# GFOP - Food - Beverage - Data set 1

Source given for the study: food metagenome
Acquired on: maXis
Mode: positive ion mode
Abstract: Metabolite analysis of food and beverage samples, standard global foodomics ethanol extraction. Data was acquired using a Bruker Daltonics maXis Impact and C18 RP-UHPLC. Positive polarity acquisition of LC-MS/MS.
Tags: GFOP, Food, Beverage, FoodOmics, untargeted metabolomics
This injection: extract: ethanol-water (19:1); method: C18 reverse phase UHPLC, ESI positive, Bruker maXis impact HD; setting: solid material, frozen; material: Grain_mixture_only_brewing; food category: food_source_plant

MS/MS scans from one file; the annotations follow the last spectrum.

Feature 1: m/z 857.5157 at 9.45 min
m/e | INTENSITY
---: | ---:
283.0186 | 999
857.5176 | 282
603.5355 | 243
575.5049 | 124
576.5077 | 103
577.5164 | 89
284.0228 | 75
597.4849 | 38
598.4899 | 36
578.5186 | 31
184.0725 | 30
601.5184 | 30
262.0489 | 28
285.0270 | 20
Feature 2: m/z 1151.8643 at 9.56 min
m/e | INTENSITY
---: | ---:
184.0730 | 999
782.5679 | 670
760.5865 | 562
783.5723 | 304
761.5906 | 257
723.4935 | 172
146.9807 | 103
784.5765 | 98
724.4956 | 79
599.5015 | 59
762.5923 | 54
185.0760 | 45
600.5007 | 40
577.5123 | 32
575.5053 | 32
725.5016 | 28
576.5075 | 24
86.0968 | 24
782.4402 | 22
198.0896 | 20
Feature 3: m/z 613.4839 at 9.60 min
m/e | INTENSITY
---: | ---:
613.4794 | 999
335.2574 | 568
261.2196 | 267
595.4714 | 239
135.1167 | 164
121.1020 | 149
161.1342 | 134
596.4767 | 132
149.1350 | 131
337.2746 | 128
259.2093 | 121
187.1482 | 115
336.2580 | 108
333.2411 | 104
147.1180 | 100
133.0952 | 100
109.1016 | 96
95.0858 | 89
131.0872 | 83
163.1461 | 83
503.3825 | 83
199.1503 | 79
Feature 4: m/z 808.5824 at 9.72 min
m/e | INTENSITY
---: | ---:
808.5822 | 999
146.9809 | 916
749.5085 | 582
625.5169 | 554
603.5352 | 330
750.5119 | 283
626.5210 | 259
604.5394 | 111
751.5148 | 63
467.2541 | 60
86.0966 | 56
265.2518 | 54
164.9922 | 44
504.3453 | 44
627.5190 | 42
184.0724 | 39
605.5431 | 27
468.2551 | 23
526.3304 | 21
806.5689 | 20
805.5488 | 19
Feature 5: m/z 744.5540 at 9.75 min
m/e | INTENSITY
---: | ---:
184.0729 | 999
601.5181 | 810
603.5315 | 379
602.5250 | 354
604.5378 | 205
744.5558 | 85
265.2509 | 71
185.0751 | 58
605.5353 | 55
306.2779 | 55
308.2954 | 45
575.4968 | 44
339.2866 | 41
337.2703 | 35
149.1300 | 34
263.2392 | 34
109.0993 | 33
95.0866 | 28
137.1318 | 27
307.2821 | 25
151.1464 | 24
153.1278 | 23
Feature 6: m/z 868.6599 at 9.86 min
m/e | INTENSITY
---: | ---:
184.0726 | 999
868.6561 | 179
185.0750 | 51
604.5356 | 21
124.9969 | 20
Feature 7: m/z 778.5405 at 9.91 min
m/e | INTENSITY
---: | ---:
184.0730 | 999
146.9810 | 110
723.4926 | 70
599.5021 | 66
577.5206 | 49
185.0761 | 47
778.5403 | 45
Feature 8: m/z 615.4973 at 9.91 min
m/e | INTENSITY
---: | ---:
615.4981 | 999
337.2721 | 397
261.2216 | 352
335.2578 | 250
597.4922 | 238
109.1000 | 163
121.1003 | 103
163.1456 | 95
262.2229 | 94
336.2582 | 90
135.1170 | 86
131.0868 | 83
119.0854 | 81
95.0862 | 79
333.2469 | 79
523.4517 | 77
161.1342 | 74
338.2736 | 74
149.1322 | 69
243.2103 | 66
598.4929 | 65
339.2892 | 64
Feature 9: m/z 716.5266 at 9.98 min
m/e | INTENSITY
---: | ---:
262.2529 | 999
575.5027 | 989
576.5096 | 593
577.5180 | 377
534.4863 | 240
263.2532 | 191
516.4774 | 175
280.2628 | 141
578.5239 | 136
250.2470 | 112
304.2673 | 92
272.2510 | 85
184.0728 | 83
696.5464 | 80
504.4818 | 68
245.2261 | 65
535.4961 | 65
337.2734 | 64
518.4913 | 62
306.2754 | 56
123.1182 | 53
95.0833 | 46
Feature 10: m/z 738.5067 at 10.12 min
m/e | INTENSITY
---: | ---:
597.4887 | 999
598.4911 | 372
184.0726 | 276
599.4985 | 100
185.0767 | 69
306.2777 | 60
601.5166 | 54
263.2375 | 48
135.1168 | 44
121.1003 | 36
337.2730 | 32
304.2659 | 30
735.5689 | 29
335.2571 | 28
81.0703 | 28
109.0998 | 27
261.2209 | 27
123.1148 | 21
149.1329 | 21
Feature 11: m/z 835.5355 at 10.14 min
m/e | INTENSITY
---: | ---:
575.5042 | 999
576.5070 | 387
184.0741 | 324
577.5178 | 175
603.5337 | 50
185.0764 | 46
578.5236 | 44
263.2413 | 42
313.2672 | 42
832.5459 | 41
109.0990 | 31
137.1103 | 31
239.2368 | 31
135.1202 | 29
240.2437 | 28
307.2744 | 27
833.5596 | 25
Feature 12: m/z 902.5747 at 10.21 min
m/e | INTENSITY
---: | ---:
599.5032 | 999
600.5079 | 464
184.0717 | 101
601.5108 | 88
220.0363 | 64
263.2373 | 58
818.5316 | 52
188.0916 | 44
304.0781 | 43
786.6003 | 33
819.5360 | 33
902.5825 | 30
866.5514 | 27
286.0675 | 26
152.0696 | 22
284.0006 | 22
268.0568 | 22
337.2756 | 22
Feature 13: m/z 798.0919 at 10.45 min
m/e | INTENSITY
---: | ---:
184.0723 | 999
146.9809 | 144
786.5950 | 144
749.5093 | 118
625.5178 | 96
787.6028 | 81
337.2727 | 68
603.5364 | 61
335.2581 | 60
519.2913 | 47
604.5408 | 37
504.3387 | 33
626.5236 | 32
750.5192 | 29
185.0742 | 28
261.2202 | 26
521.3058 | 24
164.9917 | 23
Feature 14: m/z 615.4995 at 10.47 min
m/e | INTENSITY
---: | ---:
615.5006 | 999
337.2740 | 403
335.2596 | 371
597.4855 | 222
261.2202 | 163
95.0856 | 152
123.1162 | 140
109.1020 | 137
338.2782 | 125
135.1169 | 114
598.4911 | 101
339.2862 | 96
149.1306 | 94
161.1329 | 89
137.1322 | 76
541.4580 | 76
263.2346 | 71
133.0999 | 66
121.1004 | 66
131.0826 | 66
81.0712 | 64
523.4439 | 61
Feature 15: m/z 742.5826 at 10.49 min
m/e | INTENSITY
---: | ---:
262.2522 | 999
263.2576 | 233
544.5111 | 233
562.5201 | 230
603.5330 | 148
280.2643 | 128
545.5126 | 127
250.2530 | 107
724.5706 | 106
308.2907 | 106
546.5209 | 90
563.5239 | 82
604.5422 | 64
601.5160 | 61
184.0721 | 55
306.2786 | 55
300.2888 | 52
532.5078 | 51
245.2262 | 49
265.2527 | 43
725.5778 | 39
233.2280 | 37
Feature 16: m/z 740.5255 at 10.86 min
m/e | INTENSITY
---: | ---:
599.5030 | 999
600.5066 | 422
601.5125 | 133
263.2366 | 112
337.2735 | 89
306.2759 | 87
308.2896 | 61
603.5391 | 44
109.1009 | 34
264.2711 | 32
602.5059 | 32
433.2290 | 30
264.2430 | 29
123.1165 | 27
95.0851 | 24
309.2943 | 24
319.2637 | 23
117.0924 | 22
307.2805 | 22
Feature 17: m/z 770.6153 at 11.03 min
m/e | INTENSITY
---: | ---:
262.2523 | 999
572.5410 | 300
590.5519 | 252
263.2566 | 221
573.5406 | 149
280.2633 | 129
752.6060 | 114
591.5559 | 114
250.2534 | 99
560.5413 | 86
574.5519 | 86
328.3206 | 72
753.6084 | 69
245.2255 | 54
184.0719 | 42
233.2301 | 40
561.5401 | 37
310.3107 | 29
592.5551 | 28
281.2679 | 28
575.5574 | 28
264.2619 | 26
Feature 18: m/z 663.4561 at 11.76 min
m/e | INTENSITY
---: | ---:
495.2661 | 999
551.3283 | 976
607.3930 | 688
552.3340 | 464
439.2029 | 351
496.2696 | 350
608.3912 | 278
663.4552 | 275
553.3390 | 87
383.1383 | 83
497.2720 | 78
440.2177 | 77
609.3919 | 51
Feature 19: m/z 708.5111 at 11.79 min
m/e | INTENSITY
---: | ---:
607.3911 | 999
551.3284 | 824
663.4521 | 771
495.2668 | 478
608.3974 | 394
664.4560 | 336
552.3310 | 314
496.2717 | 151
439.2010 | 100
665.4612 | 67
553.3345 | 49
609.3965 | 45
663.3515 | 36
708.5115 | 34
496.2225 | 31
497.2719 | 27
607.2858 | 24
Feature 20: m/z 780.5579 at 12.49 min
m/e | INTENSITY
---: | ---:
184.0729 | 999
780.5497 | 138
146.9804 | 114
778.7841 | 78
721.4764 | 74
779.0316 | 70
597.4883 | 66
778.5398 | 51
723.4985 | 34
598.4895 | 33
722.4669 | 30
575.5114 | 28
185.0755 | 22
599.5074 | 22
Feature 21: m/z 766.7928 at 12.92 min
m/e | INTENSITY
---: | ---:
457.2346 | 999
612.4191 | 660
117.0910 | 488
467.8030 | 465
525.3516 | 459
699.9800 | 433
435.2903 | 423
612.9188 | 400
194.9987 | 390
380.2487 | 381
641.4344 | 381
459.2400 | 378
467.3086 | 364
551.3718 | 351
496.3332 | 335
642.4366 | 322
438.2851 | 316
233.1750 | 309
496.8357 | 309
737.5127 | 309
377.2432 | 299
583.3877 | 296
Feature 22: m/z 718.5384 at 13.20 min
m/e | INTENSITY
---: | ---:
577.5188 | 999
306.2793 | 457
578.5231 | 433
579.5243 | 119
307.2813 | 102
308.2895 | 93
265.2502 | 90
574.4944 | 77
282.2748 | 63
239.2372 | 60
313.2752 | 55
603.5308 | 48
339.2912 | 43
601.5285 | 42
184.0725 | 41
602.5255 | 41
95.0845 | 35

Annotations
1 (857.5157): Likely formula C43H79O13P ([M+Na]+, ion C43H79NaO13P+). Class: Glycerophospholipids.
Fragment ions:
  857.5176 = C43H79NaO13P+ (precursor)
  603.5355 = C39H71O4+
  575.5049 = C37H67O4+
2 (1151.8643): Unassigned.
3 (613.4839): Likely formula C39H64O5 ([M+H]+, ion C39H65O5+). Class: Glycerolipids.
Fragment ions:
  613.4794 = C39H65O5+ (precursor)
  595.4714 = C39H63O4+ loss of H2O
  337.2746 = C21H37O3+
  335.2574 = C21H35O3+
  333.2411 = C21H33O3+
  261.2196 = C18H29O+
  187.1482 = C14H19+
  135.1167 = C10H15+
  121.1020 = C9H13+
  109.1016 = C8H13+
  95.0858 = C7H11+
4 (808.5824): Ion formula C44H84NNaO8P+; adduct and structure open. Class: Glycerophospholipids.
Fragment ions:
  808.5822 = C44H84NNaO8P+ (precursor)
  749.5085 = C41H75NaO8P+ loss of C3H9N
  467.2541 = C23H41NaO6P+
  265.2518 = C18H33O+
  164.9922 = C2H7NaO5P+
  146.9809 = C2H5NaO4P+
  86.0966 = C5H12N+
5 (744.5540): Ion formula C41H79NO8P+; adduct and structure open. Class: Glycerophospholipids.
Fragment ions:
  744.5558 = C41H79NO8P+ (precursor)
  604.5378 = C35H75NO4P+ loss of C6H4O4
  603.5315 = C39H71O4+ loss of C2H8NO4P
  602.5250 = C35H73NO4P+ loss of C6H6O4
  601.5181 = C39H69O4+ loss of C2H10NO4P
  339.2866 = C21H39O3+
  308.2954 = C20H38NO+
  306.2779 = C20H36NO+
  265.2509 = C18H33O+
  184.0729 = C5H15NO4P+
6 (868.6599): Not annotated.
7 (778.5405): Likely formula C44H76NO8P ([M+H]+, ion C44H77NO8P+). Class: Glycerophospholipids.
Fragment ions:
  778.5403 = C44H77NO8P+ (precursor)
  723.4926 = C41H72O8P+ loss of C3H5N
  599.5021 = C39H67O4+ loss of C5H10NO4P
  184.0730 = C5H15NO4P+
8 (615.4973): Tentative composition C39H67O5+.
Fragment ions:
  615.4981 = C39H67O5+ (precursor)
  523.4517 = C36H59O2+ loss of C3H8O3
  339.2892 = C21H39O3+
  337.2721 = C21H37O3+
  335.2578 = C21H35O3+
  261.2216 = C18H29O+
  243.2103 = C18H27+
  149.1322 = C11H17+
  135.1170 = C10H15+
  121.1003 = C9H13+
  119.0854 = C9H11+
  109.1000 = C8H13+
  95.0862 = C7H11+
9 (716.5266): Ion formula C39H75NO8P+; adduct and structure open. Class: Glycerophospholipids.
Fragment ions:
  577.5180 = C37H69O4+ loss of C2H6NO4P
  576.5096 = C33H71NO4P+ loss of C6H4O4
  575.5027 = C37H67O4+ loss of C2H8NO4P
  534.4863 = C34H64NO3+ loss of C5H11O5P
  518.4913 = C34H64NO2+ loss of C5H11O6P
  516.4774 = C34H62NO2+
  337.2734 = C21H37O3+
  280.2628 = C18H34NO+
  262.2529 = C18H32N+
  245.2261 = C18H29+
  184.0728 = C5H15NO4P+
10 (738.5067): Ion formula C41H73NO8P+; adduct and structure open. Class: Glycerophospholipids.
Fragment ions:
  601.5166 = C39H69O4+ loss of C2H4NO4P
  599.4985 = C39H67O4+ loss of C2H6NO4P
  597.4887 = C39H65O4+ loss of C2H8NO4P
  306.2777 = C20H36NO+
  263.2375 = C18H31O+
  184.0726 = C5H15NO4P+
  135.1168 = C10H15+
11 (835.5355): No confident match or formula.
12 (902.5747): Likely formula C47H84NO13P ([M+H]+, ion C47H85NO13P+). Class: Glycerophospholipids.
Fragment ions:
  902.5825 = C47H85NO13P+ (precursor)
  599.5032 = C39H67O4+
  263.2373 = C18H31O+
  220.0363 = C7H11NO5P+
  188.0916 = C8H14NO4+
  184.0717 = C5H15NO4P+
Structure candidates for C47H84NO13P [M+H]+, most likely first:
  CCCCCC=CCC=CCCCCCCCC(=O)OCC(COP(=O)(O)OCCNCC1(O)OCC(O)C(O)C1O)OC(=O)CCCCCCCC=CCC=CCCCCC (in silico) 0.22
  not listed 0.78
13 (798.0919): No confident match or formula.
14 (615.4995): Tentative composition C39H67O5+.
Fragment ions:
  615.5006 = C39H67O5+ (precursor)
  597.4855 = C39H65O4+ loss of H2O
  541.4580 = C36H61O3+ loss of C3H6O2
  339.2862 = C21H39O3+
  337.2740 = C21H37O3+
  335.2596 = C21H35O3+
  263.2346 = C18H31O+
  261.2202 = C18H29O+
  161.1329 = C12H17+
  137.1322 = C10H17+
  135.1169 = C10H15+
  133.0999 = C10H13+
  123.1162 = C9H15+
  121.1004 = C9H13+
  109.1020 = C8H13+
  95.0856 = C7H11+
15 (742.5826): Likely formula C42H79NO9 ([M+H]+, ion C42H80NO9+). Class: Sphingolipids.
Fragment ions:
  724.5706 = C42H78NO8+ loss of H2O
  603.5330 = C39H71O4+ loss of C3H9NO5
  601.5160 = C39H69O4+ loss of C3H11NO5
  562.5201 = C36H68NO3+ loss of C6H12O6
  546.5209 = C36H68NO2+ loss of C6H12O7
  545.5126 = C33H69O5+ loss of C9H11NO4
  544.5111 = C36H66NO2+ loss of C6H14O7
  532.5078 = C35H66NO2+
  306.2786 = C20H36NO+
  300.2888 = C18H38NO2+
  280.2643 = C18H34NO+
  265.2527 = C18H33O+
  262.2522 = C18H32N+
  250.2530 = C17H32N+
  245.2262 = C18H29+
16 (740.5255): [M+H]+ of PE 36:4, C41H74NO8P (rule-based lipid annotation).
Fragment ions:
  599.5030 = C39H67O4+ loss of C2H8NO4P
  337.2735 = C21H37O3+
  306.2759 = C20H36NO+
  263.2366 = C18H31O+
17 (770.6153): [M+H]+ of HexCer 38:2;O3, C44H83NO9.
Fragment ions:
  752.6060 = C44H82NO8+ loss of H2O
  590.5519 = C38H72NO3+ loss of C6H12O6
  574.5519 = C38H72NO2+ loss of C6H12O7
  572.5410 = C38H70NO2+ loss of C6H14O7
  560.5413 = C37H70NO2+
  328.3206 = C20H42NO2+
  280.2633 = C18H34NO+
  262.2523 = C18H32N+
  250.2534 = C17H32N+
  245.2255 = C18H29+
18 (663.4561): Neutral formula C42H63O4P ([M+H]+); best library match Tris(2,4-di-tert-butylphenyl)phosphate, SMILES CC(C)(C)c1ccc(OP(=O)(Oc2ccc(C(C)(C)C)cc2C(C)(C)C)Oc2ccc(C(C)(C)C)cc2C(C)(C)C)c(C(C)(C)C)c1. Possibly an in-source product of 19.
Fragment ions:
  663.4552 = C42H64O4P+ (precursor)
  607.3930 = C38H56O4P+ loss of C4H8
  551.3283 = C34H48O4P+ loss of C8H16
  495.2661 = C30H40O4P+ loss of C12H24
  439.2029 = C26H32O4P+
  383.1383 = C22H24O4P+
19 (708.5111): No annotation.
20 (780.5579): Likely formula C44H78NO8P ([M+H]+, ion C44H79NO8P+). Class: Glycerophospholipids.
Fragment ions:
  780.5497 = C44H79NO8P+ (precursor)
  721.4764 = C41H70O8P+ loss of C3H9N
  184.0729 = C5H15NO4P+
21 (766.7928): Unassigned.
22 (718.5384): Fragments are those of a phosphatidylethanolamine. Mass fits PE 34:1, C39H76NO8P, as [M+H]+. Sum composition; the individual chains are not resolved.
Fragment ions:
  602.5255 = C35H73NO4P+ loss of C4H4O4
  601.5285 = C36H74O4P+ loss of C3H3NO4
  577.5188 = C37H69O4+ loss of C2H8NO4P
  574.4944 = C33H69NO4P+ loss of C6H8O4
  306.2793 = C20H36NO+
  265.2502 = C18H33O+
  239.2372 = C16H31O+
